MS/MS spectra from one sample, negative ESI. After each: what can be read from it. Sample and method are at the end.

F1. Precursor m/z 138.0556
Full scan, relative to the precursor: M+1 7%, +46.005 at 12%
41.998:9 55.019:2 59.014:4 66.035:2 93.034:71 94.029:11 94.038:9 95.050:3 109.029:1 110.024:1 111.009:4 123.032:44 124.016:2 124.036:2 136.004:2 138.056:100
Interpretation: Likely formula C7H9NO2 ([M-H]-, ion C7H8NO2-). Retention time: 2.2 min. Energy setting: 30.
Fragment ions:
41.998 CNO- (loss of C6H8O)
59.014 C2H3O2- (loss of C5H5N)
93.034 C6H5O- (loss of CH3NO)
94.029 C5H4NO- (loss of C2H4O)
123.032 C6H5NO2-•
138.056 C7H8NO2- precursor

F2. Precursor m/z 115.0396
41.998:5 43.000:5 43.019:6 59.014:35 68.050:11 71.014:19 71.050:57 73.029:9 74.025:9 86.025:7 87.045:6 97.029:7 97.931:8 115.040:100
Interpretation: The ion is C5H7O3-. Retention time: 2.2 min. Energy setting: 30.
Fragment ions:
43.019 C2H3O- (loss of C3H4O2)
59.014 C2H3O2- (loss of C3H4O)
71.014 C3H3O2- (loss of C2H4O)
71.050 C4H7O- (loss of CO2)
73.029 C3H5O2- (loss of C2H2O)
87.045 C4H7O2- (loss of CO)
97.029 C5H5O2- (loss of H2O)
115.040 C5H7O3- precursor

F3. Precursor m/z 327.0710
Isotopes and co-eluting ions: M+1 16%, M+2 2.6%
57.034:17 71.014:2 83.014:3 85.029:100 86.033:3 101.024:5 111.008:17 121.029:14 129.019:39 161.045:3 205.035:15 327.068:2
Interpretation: Likely formula C14H16O9 ([M-H]-, ion C14H15O9-). Retention time: 2.2 min. Energy setting: 30.
Fragment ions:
57.034 C3H5O-
85.029 C4H5O2-
101.024 C4H5O3-
111.008 C5H3O3-
121.029 C7H5O2-
129.019 C5H5O4-
205.035 C7H9O7-
327.068 C14H15O9- precursor

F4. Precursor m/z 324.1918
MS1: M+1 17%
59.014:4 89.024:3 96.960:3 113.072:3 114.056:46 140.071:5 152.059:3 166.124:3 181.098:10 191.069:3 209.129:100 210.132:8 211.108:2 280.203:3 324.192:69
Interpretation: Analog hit: Val-pro-pro | CC(C)C(N)C(=O)N1CCCC1C(=O)N1CCCC1C(=O)O | [M-H]- | delta +14.0157 | +CH2. Formula C16H27N3O4, [M-H]-. Reads as one more CH2 (methylated form or homolog). The scaffold is a hypothesis. Retention time: 2.2 min. Energy setting: 30.
Fragment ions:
114.056 C5H8NO2-
140.071 C7H10NO2-
166.124 C10H16NO-
181.098 C9H13N2O2-
209.129 C11H17N2O2-
280.203 C15H26N3O2- (loss of CO2)
324.192 C16H26N3O4- precursor

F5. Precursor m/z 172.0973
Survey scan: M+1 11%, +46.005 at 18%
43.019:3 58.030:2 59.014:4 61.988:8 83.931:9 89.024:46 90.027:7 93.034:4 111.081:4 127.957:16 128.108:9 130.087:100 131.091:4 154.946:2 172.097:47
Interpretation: Likely formula C8H15NO3 ([M-H]-, ion C8H14NO3-). Retention time: 2.2 min. Energy setting: 30.
Fragment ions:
59.014 C2H3O2-
89.024 C3H5O3- (loss of C5H9N)
93.034 C6H5O- (loss of C2H9NO2)
111.081 C7H11O- (loss of CH3NO2)
128.108 C7H14NO- (loss of CO2)
130.087 C6H12NO2- (loss of C2H2O)
172.097 C8H14NO3- precursor

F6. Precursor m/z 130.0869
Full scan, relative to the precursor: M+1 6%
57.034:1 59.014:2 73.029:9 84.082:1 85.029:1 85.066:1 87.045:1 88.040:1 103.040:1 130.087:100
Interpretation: The ion is C6H12NO2-. Likely class: Carboxylic acids and derivatives. Retention time: 2.2 min. Energy setting: 30.
Fragment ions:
57.034 C3H5O- (loss of C3H7NO)
59.014 C2H3O2- (loss of C4H9N)
73.029 C3H5O2- (loss of C3H7N)
84.082 C5H10N- (loss of CH2O2)
85.029 C4H5O2- (loss of C2H7N)
85.066 C5H9O- (loss of CH3NO)
87.045 C4H7O2- (loss of C2H5N)
88.040 C3H6NO2- (loss of C3H6)
130.087 C6H12NO2- precursor

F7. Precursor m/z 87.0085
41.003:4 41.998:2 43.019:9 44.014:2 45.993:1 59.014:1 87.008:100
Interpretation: The ion is C3H3O3-. Retention time: 2.2 min. Energy setting: 30.
Fragment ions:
41.003 C2HO- (loss of CH2O2)
43.019 C2H3O- (loss of CO2)
59.014 C2H3O2- (loss of CO)
87.008 C3H3O3- precursor

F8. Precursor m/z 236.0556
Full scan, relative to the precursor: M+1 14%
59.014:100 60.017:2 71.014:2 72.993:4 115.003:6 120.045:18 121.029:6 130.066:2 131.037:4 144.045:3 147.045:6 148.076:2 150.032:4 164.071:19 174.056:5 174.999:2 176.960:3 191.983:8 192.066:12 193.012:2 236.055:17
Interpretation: Likely formula C11H11NO5 ([M-H]-, ion C11H10NO5-). Retention time: 2.2 min. Energy setting: 30.
Fragment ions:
59.014 C2H3O2-
115.003 C4H3O4-
120.045 C7H6NO-
121.029 C7H5O2-
147.045 C9H7O2- (loss of C2H3NO3)
164.071 C9H10NO2- (loss of C2O3)
174.056 C10H8NO2- (loss of CH2O3)
192.066 C10H10NO3- (loss of CO2)
236.055 C11H10NO5- precursor

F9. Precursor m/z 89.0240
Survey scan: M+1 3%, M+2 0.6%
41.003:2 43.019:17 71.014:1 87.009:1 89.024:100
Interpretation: The ion is C3H5O3-. Retention time: 2.2 min. Energy setting: 30.
Fragment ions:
41.003 C2HO- (loss of CH4O2)
43.019 C2H3O- (loss of CH2O2)
71.014 C3H3O2- (loss of H2O)
89.024 C3H5O3- precursor

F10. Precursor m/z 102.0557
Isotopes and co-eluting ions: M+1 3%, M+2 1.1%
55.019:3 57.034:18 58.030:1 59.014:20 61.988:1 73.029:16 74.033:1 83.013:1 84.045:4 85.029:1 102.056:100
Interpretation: Likely formula C4H9NO2 ([M-H]-, ion C4H8NO2-). Retention time: 2.2 min. Energy setting: 30.
Candidates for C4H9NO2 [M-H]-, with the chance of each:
gamma-Aminobutyric acid, NCCCC(=O)O 0.27
2-hydroxybutanamide, CCC(O)C(N)=O 0.06
not listed 0.67
Fragment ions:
55.019 C3H3O- (loss of CH5NO)
57.034 C3H5O- (loss of CH3NO)
58.030 C2H4NO- (loss of C2H4O)
59.014 C2H3O2- (loss of C2H5N)
73.029 C3H5O2- (loss of CH3N)
84.045 C4H6NO- (loss of H2O)
85.029 C4H5O2- (loss of NH3)
102.056 C4H8NO2- precursor

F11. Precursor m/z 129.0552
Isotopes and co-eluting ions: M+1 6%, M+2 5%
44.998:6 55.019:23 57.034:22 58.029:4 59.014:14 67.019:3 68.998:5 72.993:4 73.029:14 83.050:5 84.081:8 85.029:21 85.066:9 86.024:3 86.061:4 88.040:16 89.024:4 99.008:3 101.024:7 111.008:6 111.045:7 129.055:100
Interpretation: The ion is C6H9O3-. Retention time: 2.2 min. Energy setting: 30.
Fragment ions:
44.998 CHO2- (loss of C5H8O)
55.019 C3H3O- (loss of C3H6O2)
57.034 C3H5O- (loss of C3H4O2)
59.014 C2H3O2- (loss of C4H6O)
67.019 C4H3O- (loss of C2H6O2)
68.998 C3HO2- (loss of C3H8O)
72.993 C2HO3- (loss of C4H8)
73.029 C3H5O2- (loss of C3H4O)
83.050 C5H7O- (loss of CH2O2)
85.029 C4H5O2- (loss of C2H4O)
85.066 C5H9O- (loss of CO2)
89.024 C3H5O3- (loss of C3H4)
99.008 C4H3O3- (loss of C2H6)
101.024 C4H5O3- (loss of C2H4)
111.045 C6H7O2- (loss of H2O)
129.055 C6H9O3- precursor

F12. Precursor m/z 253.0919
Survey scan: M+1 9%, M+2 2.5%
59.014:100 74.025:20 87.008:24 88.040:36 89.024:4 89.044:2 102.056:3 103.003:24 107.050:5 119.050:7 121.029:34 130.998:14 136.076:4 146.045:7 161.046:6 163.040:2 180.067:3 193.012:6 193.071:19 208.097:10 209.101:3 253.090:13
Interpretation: The ion is C9H17O8-. Retention time: 2.2 min. Energy setting: 30.
Candidates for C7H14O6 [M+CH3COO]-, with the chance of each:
Methyl beta-galactoside, COC1OC(CO)C(O)C(O)C1O 0.06
Quebrachitol, COC1C(O)C(O)C(O)C(O)C1O 0.05
not listed 0.89
Fragment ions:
59.014 C2H3O2-
87.008 C3H3O3-
89.024 C3H5O3-
103.003 C3H3O4-
107.050 C7H7O-
119.050 C8H7O-
121.029 C7H5O2-
130.998 C4H3O5-
161.046 C6H9O5- (loss of C3H8O3)
193.071 C7H13O6- (loss of C2H4O2)
253.090 C9H17O8- precursor

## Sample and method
Source: Medicago sativa (alfalfa silage)
Mass spectrometer: Thermo Orbitrap Exploris 120
Method: negative mode
Treatment: no inoculation (water spray control)
Material: alfalfa silage
Run details: factor: No inoculation; chromatography: Reversed phase; Phenomenex Kinetex HILIC (50 x 2.1 mm, 2.6 μm); sample source: CK Silage
Title: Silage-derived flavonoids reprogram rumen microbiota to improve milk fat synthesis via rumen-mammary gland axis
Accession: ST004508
